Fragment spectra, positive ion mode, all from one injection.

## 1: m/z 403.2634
[58.018,5];[81.070,10] = C6H9+;[91.918,6];[107.086,6] = C8H11+;[109.065,7] = C7H9O+;[109.101,8] = C8H13+;[123.116,11] = C9H15+;[133.101,6] = C10H13+;[145.101,8] = C11H13+;[403.264,100] = precursor
Annotation: Tentative composition C28H35O2+. tR 462 s.

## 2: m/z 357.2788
[63.937,6];[95.086,7] = C7H11+;[109.101,11] = C8H13+;[175.112,8] = C12H15O+;[215.144,11] = C15H19O+;[229.158,24] = C16H21O+;[233.154,14] = C15H21O2+;[339.268,17] = C24H35O+ (loss of H2O);[357.277,100] = precursor
Annotation: Composition C24H37O2+; not identified further. tR 482 s.

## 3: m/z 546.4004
[57.070,17] = C4H9+;[71.086,42] = C5H11+;[85.101,29] = C6H13+;[89.060,100];[121.065,31] = C8H9O+;[133.086,71];[165.091,31] = C10H13O2+;[177.113,16];[247.205,21] = C17H27O+;[291.232,34] = C19H31O2+
Annotation: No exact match. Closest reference: Nonoxynol-9, CCCCCCCCCc1ccc(OCCOCCOCCOCCOCCOCCOCCOCCOCCO)cc1 ([M+NH4]+ 634.4525), shifted by -88.0524 (-C4H8O2). Formula C29H52O8, [M+NH4]+. tR 415 s.

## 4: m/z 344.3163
[74.060,60] = C3H8NO+;[88.076,4] = C4H10NO+;[92.071,100] = C3H10NO2+;[106.086,8] = C4H12NO2+;[283.262,5];[326.306,52] = C20H40NO2+ (loss of H2O);[327.290,4] = C20H39O3+ (loss of NH3);[344.315,12] = precursor
Annotation: C20H42NO3+; most likely C20H41NO3 as [M+H]+. No structure assigned. tR 428 s.

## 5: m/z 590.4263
[57.070,21] = C4H9+;[71.086,37] = C5H11+;[85.101,24] = C6H13+;[87.044,14] = C4H7O2+;[89.060,100];[121.065,29] = C8H9O+;[133.086,62];[165.091,20] = C10H13O2+;[247.206,19] = C17H27O+;[291.232,36] = C19H31O2+
Annotation: C31H60NO9+; most likely C31H56O9 as [M+NH4]+. No structure assigned. Class: Phenol ethers. tR 413 s.
Possible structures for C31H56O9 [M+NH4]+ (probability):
- CCCCCCCCCc1ccc(OCCOCCOCCOCCOCCOCCOCCOCCO)cc1 0.42
- CCCCCCC(C)(C)c1ccc(OCCOCCOCCOCCOCCOCCOCCOCCO)cc1 0.07
- CCC(C)CCC(CC)c1ccc(OCCOCCOCCOCCOCCOCCOCCOCCO)cc1 0.03
- not listed 0.48

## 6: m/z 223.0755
[57.070,10];[67.054,11];[81.070,19];[109.101,11];[152.062,10];[165.070,11] = C13H9+ (loss of C2H2O2);[167.085,100] = C13H11+ (loss of C2O2);[195.081,51] = C14H11O+ (loss of CO);[195.117,10];[223.076,35] = precursor
Annotation: Composition C15H11O2+; not identified further. tR 379 s.

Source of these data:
Source given for the study: environmental samples
Mass spectrometer: Q Exactive
Method: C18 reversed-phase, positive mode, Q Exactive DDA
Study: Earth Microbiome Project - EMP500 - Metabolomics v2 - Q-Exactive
